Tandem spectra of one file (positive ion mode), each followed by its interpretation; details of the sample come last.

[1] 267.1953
High (>40%) at m/z 249.185 [C16H25O2+]; 139.112 [C9H15O+]; 137.060 [C8H9O2+]; 121.101; 113.096 [C7H13O+]; 109.101 [C8H13+]; 109.065 [C7H9O+]; 95.086 [C7H11+]; 93.070 [C7H9+]; 81.070 [C6H9+].
Mid (10-40%) at m/z 251.201; 135.119; 133.101; 119.086 [C9H11+]; 107.087; 99.081 [C6H11O+]; 85.102 [C6H13+]; 79.055 [C6H7+].
Result: Composition C16H27O3+; not identified further. Estimated probability 0.99. tR 4.4 min.

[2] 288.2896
High (>40%) at m/z 288.289 [precursor].
Mid (10-40%) at m/z 106.087 [C4H12NO2+]; 88.076 [C4H10NO+].
Low (<10%) at m/z 272.206; 272.065; 243.211; 227.200; 166.100; 165.114; 135.118; 133.101; 124.087; 109.101 [C8H13+]; 97.103; 95.087; 90.977; 85.102 [C6H13+]; 81.070 [C6H9+].
Result: Composition C17H38NO2+; not identified further. Estimated probability 0.99. tR 4.5 min.
Ranked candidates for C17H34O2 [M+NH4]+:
- FA 17:0, CCCCCCCCCCCCCCCCC(=O)O, p=0.30
- Methyl hexadecanoate, CCCCCCCCCCCCCCCC(=O)OC, p=0.28
- 1-hydroxyheptadecan-2-one, CCCCCCCCCCCCCCCC(=O)CO, p=0.03
- none of these, p=0.39

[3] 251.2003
High (>40%) at m/z 251.201 [precursor]; 236.065; 217.195; 121.101; 109.101 [C8H13+]; 97.102 [C7H13+]; 95.086 [C7H11+]; 83.086 [C6H11+]; 81.070 [C6H9+].
Mid (10-40%) at m/z 147.117 [C11H15+]; 135.117; 133.101; 127.112 [C8H15O+]; 123.117 [C9H15+]; 113.098; 107.086 [C8H11+]; 93.070 [C7H9+]; 85.102 [C6H13+].
Result: Composition C16H27O2+; not identified further. Estimated probability 1.00. tR 4.5 min.

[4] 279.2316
High (>40%) at m/z 279.231 [precursor]; 127.112 [C8H15O+]; 109.101 [C8H13+]; 95.086 [C7H11+]; 81.070 [C6H9+].
Mid (10-40%) at m/z 261.221 [C18H29O+]; 243.211 [C18H27+]; 233.226 [C17H29+]; 163.112 [C11H15O+]; 149.132 [C11H17+]; 135.117; 128.115; 121.101; 119.086 [C9H11+]; 107.086 [C8H11+]; 93.070 [C7H9+]; 83.086 [C6H11+]; 79.055 [C6H7+].
Result: Composition C18H31O2+; not identified further. Estimated probability 1.00. tR 4.5 min.

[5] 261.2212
High (>40%) at m/z 261.221 [precursor].
Mid (10-40%) at m/z 243.211 [C18H27+]; 163.112 [C11H15O+]; 147.117 [C11H15+]; 135.117; 121.101; 95.086 [C7H11+]; 93.070 [C7H9+]; 81.070 [C6H9+].
Low (<10%) at m/z 244.214; 177.127 [C12H17O+]; 175.148 [C13H19+]; 161.132 [C12H17+]; 159.119; 149.132 [C11H17+]; 133.101; 109.101 [C8H13+]; 107.086 [C8H11+].
Result: Composition C18H29O+; not identified further. Estimated probability 1.00. tR 4.6 min.

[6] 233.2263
High (>40%) at m/z 233.226 [precursor]; 135.117; 121.101; 95.086 [C7H11+]; 81.070 [C6H9+].
Mid (10-40%) at m/z 217.195 [C16H25+]; 191.085; 151.148 [C11H19+]; 149.133 [C11H17+]; 137.133 [C10H17+]; 136.120; 133.101; 123.117 [C9H15+]; 109.101 [C8H13+]; 107.086 [C8H11+]; 93.070 [C7H9+]; 83.086 [C6H11+]; 79.055 [C6H7+].
Result: Composition C17H29+; not identified further. Estimated probability 1.00. tR 4.6 min.
Ranked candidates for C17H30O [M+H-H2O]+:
- heptadeca-7,9,12-trien-6-ol, CCCCC=CCC=CC=CC(O)CCCCC, p=0.07
- C=CCCCCCC(O)C=CC=CCCCCC (in silico), p=0.04
- none of these, p=0.89

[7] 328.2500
High (>40%) at m/z 328.248 [precursor]; 293.211 [C18H29O3+]; 275.200 [C18H27O2+]; 265.216 [C17H29O2+]; 109.101 [C8H13+]; 100.112; 95.086 [C7H11+]; 81.070 [C6H9+].
Mid (10-40%) at m/z 277.216; 268.227 [C16H30NO2+]; 155.107 [C9H15O2+]; 135.117; 125.096 [C8H13O+]; 123.117 [C9H15+]; 121.101; 114.128; 107.086 [C8H11+]; 93.070 [C7H9+].
Result: Composition C18H34NO4+; not identified further. Estimated probability 1.00. tR 4.6 min.

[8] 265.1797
High (>40%) at m/z 265.179 [precursor]; 248.065; 219.174 [C15H23O+]; 151.112 [C10H15O+]; 149.096 [C10H13O+].
Mid (10-40%) at m/z 249.068; 247.169 [C16H23O2+]; 220.178; 167.107 [C10H15O2+]; 152.115; 137.096 [C9H13O+]; 109.101 [C8H13+]; 107.086 [C8H11+]; 99.081 [C6H11O+]; 95.086 [C7H11+]; 95.050 [C6H7O+]; 93.070 [C7H9+]; 81.070 [C6H9+].
Result: Composition C16H25O3+; not identified further. Estimated probability 1.00. tR 4.6 min.

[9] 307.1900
High (>40%) at m/z 307.193 [precursor].
Mid (10-40%) at m/z 291.194; 289.180 [C18H25O3+]; 273.185; 249.091; 243.174 [C17H23O+]; 193.125; 191.109; 177.091 [C11H13O2+]; 125.096 [C8H13O+]; 109.102 [C8H13+]; 95.086 [C7H11+]; 93.071; 81.070 [C6H9+]; 79.055 [C6H7+].
Low (<10%) at m/z 261.185 [C17H25O2+]; 245.190 [C17H25O+]; 83.086 [C6H11+].
Result: Composition C18H27O4+; not identified further. Estimated probability 0.95. tR 4.6 min.

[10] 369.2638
High (>40%) at m/z 369.264 [precursor]; 295.226 [C18H31O3+]; 277.216 [C18H29O2+]; 179.143 [C12H19O+]; 147.117 [C11H15+]; 127.112 [C8H15O+]; 124.089; 109.102 [C8H13+]; 107.086 [C8H11+]; 95.087; 81.070 [C6H9+].
Mid (10-40%) at m/z 334.235; 151.114; 133.101; 121.101; 105.071; 93.070 [C7H9+]; 79.055 [C6H7+].
Result: Composition C21H37O5+; not identified further. Estimated probability 0.98. tR 4.6 min.

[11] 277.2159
High (>40%) at m/z 277.216 [precursor]; 135.117; 121.101; 109.101 [C8H13+]; 107.086 [C8H11+]; 95.086 [C7H11+]; 93.070 [C7H9+]; 81.070 [C6H9+].
Mid (10-40%) at m/z 261.221; 259.205 [C18H27O+]; 163.112 [C11H15O+]; 149.132 [C11H17+]; 147.117 [C11H15+]; 141.127 [C9H17O+]; 133.101; 123.117 [C9H15+]; 119.086 [C9H11+]; 79.055 [C6H7+].
Result: Composition C18H29O2+; not identified further. Estimated probability 1.00. tR 4.7 min.

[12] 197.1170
High (>40%) at m/z 81.034 [C5H5O+].
Mid (10-40%) at m/z 197.117 [precursor]; 179.106 [C11H15O2+]; 133.101; 91.055 [C7H7+]; 83.050 [C5H7O+].
Low (<10%) at m/z 161.096 [C11H13O+]; 151.112 [C10H15O+]; 119.086 [C9H11+]; 105.070 [C8H9+]; 97.065 [C6H9O+]; 95.086 [C7H11+]; 95.050 [C6H7O+]; 93.070 [C7H9+]; 83.086 [C6H11+]; 82.037; 81.070 [C6H9+]; 79.055 [C6H7+].
Result: Likely formula C11H16O3 ([M+H]+, ion C11H17O3+). Estimated probability 0.95. tR 4.7 min.
Ranked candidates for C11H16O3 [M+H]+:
- 7-(furan-2-yl)heptanoic acid, O=C(O)CCCCCCc1ccco1 (in silico), p=0.15
- none of these, p=0.85

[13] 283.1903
High (>40%) at m/z 265.180 [C16H25O3+]; 219.174 [C15H23O+].
Mid (10-40%) at m/z 268.037; 266.183; 247.169 [C16H23O2+]; 221.190 [C15H25O+]; 186.221; 167.107 [C10H15O2+]; 163.112 [C11H15O+]; 149.096 [C10H13O+]; 121.101; 113.098; 109.102 [C8H13+]; 107.086 [C8H11+]; 95.086 [C7H11+]; 93.070 [C7H9+]; 85.065 [C5H9O+]; 81.070 [C6H9+].
Result: Likely formula C16H26O4 ([M+H]+, ion C16H27O4+). Estimated probability 0.82. tR 4.8 min.

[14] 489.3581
High (>40%) at m/z 205.159 [C14H21O+]; 201.164 [C15H21+]; 187.148 [C14H19+]; 147.117 [C11H15+].
Mid (10-40%) at m/z 453.337 [C30H45O3+]; 425.341 [C29H45O2+]; 407.331 [C29H43O+]; 206.162; 202.170; 189.164 [C14H21+]; 177.164 [C13H21+]; 159.117 [C12H15+]; 133.101; 131.086 [C10H11+]; 121.103; 119.087; 107.086 [C8H11+]; 95.086.
Result: Neutral formula C30H48O5 ([M+H]+); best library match euscaphic acid, SMILES CC1CCC2(C(=O)O)CCC3(C)C(=CCC4C5(C)CC(O)C(O)C(C)(C)C5CCC43C)C2C1(C)O. The spectrum does not separate it from arjunic acid (CC1(C)CCC2(C(=O)O)CCC3(C)C(=CCC4C5(C)CC(O)C(O)C(C)(C)C5CCC43C)C2C1O). tR 4.8 min.

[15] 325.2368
High (>40%) at m/z 325.237 [precursor]; 223.205 [C15H27O+]; 155.107 [C9H15O2+]; 141.127 [C9H17O+]; 141.091 [C8H13O2+]; 95.086 [C7H11+]; 81.070 [C6H9+].
Mid (10-40%) at m/z 251.200 [C16H27O2+]; 135.117; 127.112 [C8H15O+]; 123.117 [C9H15+]; 121.101; 113.096 [C7H13O+]; 109.101 [C8H13+]; 107.086 [C8H11+]; 99.081 [C6H11O+]; 93.070 [C7H9+]; 85.102 [C6H13+].
Result: Composition C19H33O4+; not identified further. Estimated probability 0.99. tR 4.9 min.

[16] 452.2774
High (>40%) at m/z 311.258 [C19H35O3+]; 140.068.
Mid (10-40%) at m/z 312.261; 81.070 [C6H9+].
Low (<10%) at m/z 313.263; 149.132; 141.072; 137.133; 135.117; 125.096; 123.117; 121.101; 109.101 [C8H13+]; 107.086 [C8H11+]; 97.102 [C7H13+]; 95.086 [C7H11+]; 93.070 [C7H9+]; 83.086 [C6H11+].
Result: lysophosphatidylethanolamine; LPE 16:1; C21H42NO7P; [M+H]+. Double-bond position and branching are not determined. tR 4.9 min.

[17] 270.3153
High (>40%) at m/z 270.315 [precursor].
Mid (10-40%) at m/z 186.221 [C12H28N+].
Low (<10%) at m/z 187.225; 158.190 [C10H24N+]; 102.128 [C6H16N+]; 85.102 [C6H13+].
Result: Composition C18H40N+; not identified further. Class: Organonitrogen compounds. Estimated probability 1.00. tR 4.9 min.

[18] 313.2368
High (>40%) at m/z 295.226 [C18H31O3+]; 277.216 [C18H29O2+].
Mid (10-40%) at m/z 296.230; 278.219; 179.143 [C12H19O+]; 127.112 [C8H15O+]; 109.101 [C8H13+]; 107.086 [C8H11+]; 95.086 [C7H11+]; 83.086 [C6H11+]; 81.070 [C6H9+].
Low (<10%) at m/z 249.221 [C17H29O+]; 165.127 [C11H17O+]; 147.117 [C11H15+]; 133.101; 121.101; 119.086 [C9H11+]; 93.070 [C7H9+].
Result: Composition C18H33O4+; not identified further. Estimated probability 1.00. tR 4.9 min.

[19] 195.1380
High (>40%) at m/z 195.138 [precursor]; 135.117; 133.101; 95.086 [C7H11+]; 93.070 [C7H9+]; 81.070 [C6H9+].
Mid (10-40%) at m/z 177.127 [C12H17O+]; 167.070; 159.117 [C12H15+]; 149.132 [C11H17+]; 135.044; 131.086 [C10H11+]; 117.070 [C9H9+]; 107.086 [C8H11+]; 95.050 [C6H7O+]; 91.055 [C7H7+]; 81.034 [C5H5O+]; 79.055 [C6H7+].
Result: Composition C12H19O2+; not identified further. Estimated probability 1.00. tR 4.9 min.

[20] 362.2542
High (>40%) at m/z 201.112 [C10H17O4+]; 189.112 [C9H17O4+]; 183.102 [C10H15O3+]; 165.091 [C10H13O2+]; 139.112 [C9H15O+]; 137.096 [C9H13O+].
Mid (10-40%) at m/z 187.096 [C9H15O4+]; 171.102 [C9H15O3+]; 155.107 [C9H15O2+]; 125.096 [C8H13O+]; 123.081 [C8H11O+]; 119.086 [C9H11+]; 109.102 [C8H13+]; 107.086 [C8H11+]; 97.102 [C7H13+]; 95.086 [C7H11+]; 93.070 [C7H9+]; 81.070 [C6H9+].
Result: Likely formula C18H32O6 ([M+NH4]+, ion C18H36NO6+). Estimated probability 0.97. tR 4.9 min.

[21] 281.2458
High (>40%) at m/z 245.226 [C18H29+]; 135.080 [C9H11O+]; 133.101; 109.101 [C8H13+]; 107.086 [C8H11+]; 97.102 [C7H13+]; 95.086 [C7H11+]; 83.086 [C6H11+]; 81.070 [C6H9+].
Mid (10-40%) at m/z 263.237 [C18H31O+]; 161.132; 147.117 [C11H15+]; 133.065; 123.117 [C9H15+]; 121.101; 119.086 [C9H11+]; 111.117 [C8H15+]; 93.070 [C7H9+].
Result: Composition C18H33O2+; not identified further. Estimated probability 1.00. tR 5.0 min.

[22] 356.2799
High (>40%) at m/z 356.279 [precursor]; 296.258 [C18H34NO2+]; 154.123 [C9H16NO+].
Mid (10-40%) at m/z 279.236; 278.248 [C18H32NO+]; 261.221 [C18H29O+]; 196.133 [C11H18NO2+]; 172.133 [C9H18NO2+]; 169.122 [C10H17O2+]; 135.117; 128.144 [C8H18N+]; 127.112 [C8H15O+]; 123.119; 121.101; 114.128 [C7H16N+]; 109.102 [C8H13+]; 95.086 [C7H11+]; 81.070 [C6H9+].
Result: Composition C20H38NO4+; not identified further. Estimated probability 0.99. tR 5.0 min.

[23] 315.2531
High (>40%) at m/z 279.232 [C18H31O2+]; 271.205; 253.195; 135.117; 127.112 [C8H15O+]; 121.101; 109.101 [C8H13+]; 95.086 [C7H11+]; 81.070 [C6H9+].
Mid (10-40%) at m/z 299.200; 211.148; 149.096 [C10H13O+]; 141.127 [C9H17O+]; 133.101; 123.117 [C9H15+]; 107.087; 93.070 [C7H9+]; 83.086 [C6H11+].
Result: Likely formula C18H34O4 ([M+H]+, ion C18H35O4+). Class: Fatty Acyls. Estimated probability 0.91. tR 5.0 min.

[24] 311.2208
High (>40%) at m/z 293.211 [C18H29O3+].
Mid (10-40%) at m/z 294.214; 277.216; 275.200 [C18H27O2+]; 247.205 [C17H27O+]; 151.112 [C10H15O+]; 125.096; 109.101 [C8H13+]; 95.086 [C7H11+]; 81.070 [C6H9+].
Low (<10%) at m/z 295.225; 133.101; 121.101; 107.086 [C8H11+]; 99.081 [C6H11O+]; 97.102 [C7H13+]; 93.070 [C7H9+]; 83.086 [C6H11+].
Result: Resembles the [M+H]+ spectrum of FA 18:2;O (m/z 297.2424); the precursor differs by +O -H2. 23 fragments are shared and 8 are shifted. That gives C18H30O4 ([M+H]+). The formula is firmer than the structure. tR 5.0 min.

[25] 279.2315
High (>40%) at m/z 264.096; 109.101 [C8H13+]; 95.086 [C7H11+]; 83.086 [C6H11+]; 81.070 [C6H9+].
Mid (10-40%) at m/z 279.231 [precursor]; 263.237; 245.226; 161.132 [C12H17+]; 147.117 [C11H15+]; 135.117; 133.101; 123.117 [C9H15+]; 121.101; 119.086 [C9H11+]; 107.086 [C8H11+]; 97.102 [C7H13+]; 93.070 [C7H9+].
Result: Composition C18H31O2+; not identified further. Class: Fatty Acyls. Estimated probability 1.00. Co-elutes with scan 23, which gives this ion as a fragment: possibly formed in the source. tR 5.0 min.

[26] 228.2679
High (>40%) at m/z 228.268 [precursor].
Mid (10-40%) at m/z 116.144 [C7H18N+].
Low (<10%) at m/z 211.131; 189.113; 173.119; 148.087; 147.119; 147.081; 145.101; 119.086; 117.147; 109.101; 107.087; 97.103; 95.086; 93.071; 83.086 [C6H11+]; 81.071.
Result: Composition C15H34N+; not identified further. Class: Organonitrogen compounds. Estimated probability 1.00. tR 5.1 min.

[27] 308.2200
High (>40%) at m/z 290.211 [C18H28NO2+]; 192.138 [C12H18NO+].
Mid (10-40%) at m/z 308.222 [precursor]; 193.141; 164.107 [C10H14NO+]; 107.086 [C8H11+]; 99.081 [C6H11O+].
Low (<10%) at m/z 291.217; 291.194 [C18H27O3+]; 273.184 [C18H25O2+]; 125.096 [C8H13O+]; 109.101 [C8H13+]; 97.102 [C7H13+]; 95.086 [C7H11+]; 93.070 [C7H9+]; 81.070 [C6H9+]; 80.050 [C5H6N+]; 79.055 [C6H7+].
Result: Composition C18H30NO3+; not identified further. Estimated probability 1.00. tR 5.1 min.

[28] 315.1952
High (>40%) at m/z 315.195 [precursor]; 187.112 [C13H15O+].
Mid (10-40%) at m/z 188.115.
Low (<10%) at m/z 279.231; 269.190 [C19H25O+]; 227.143 [C16H19O+]; 213.127 [C15H17O+]; 209.132 [C16H17+]; 199.111 [C14H15O+]; 171.080 [C12H11O+]; 147.080 [C10H11O+]; 145.065 [C10H9O+]; 141.127; 131.085 [C10H11+]; 121.101; 109.101; 95.086; 81.070.
Result: C20H26O3, seen as [M+H]+. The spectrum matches 1,4a-dimethyl-9-oxo-7-propan-2-yl-3,4,10,10a-tetrahydro-2H-phenanthrene-1-carboxylic acid, CC(C)c1ccc2c(c1)C(=O)CC1C(C)(C(=O)O)CCCC21C (MSI level 2). Class: Prenol lipids. tR 5.1 min.

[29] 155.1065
High (>40%) at m/z 155.107 [precursor].
Mid (10-40%) at m/z 113.060 [C6H9O2+]; 99.044 [C5H7O2+].
Low (<10%) at m/z 127.075 [C7H11O2+]; 114.063; 111.081 [C7H11O+]; 111.044 [C6H7O2+]; 109.101 [C8H13+]; 97.065 [C6H9O+]; 95.086 [C7H11+]; 95.050 [C6H7O+]; 93.070 [C7H9+]; 91.055 [C7H7+]; 85.102 [C6H13+]; 85.029 [C4H5O2+]; 83.086 [C6H11+]; 81.070 [C6H9+]; 81.034 [C5H5O+].
Result: Composition C9H15O2+; not identified further. Estimated probability 1.00. tR 5.1 min.

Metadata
Study organism: Homo sapiens
Instrument: Q Exactive
Preparation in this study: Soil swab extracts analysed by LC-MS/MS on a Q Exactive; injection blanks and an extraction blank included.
Sample: treatment: corpse decomposition; setting: pine forest; material: soil beneath corpse left hip; health: post rupture; time: 14 days since placement
Study: Soil from Forensics Body Decomposition Project
MassIVE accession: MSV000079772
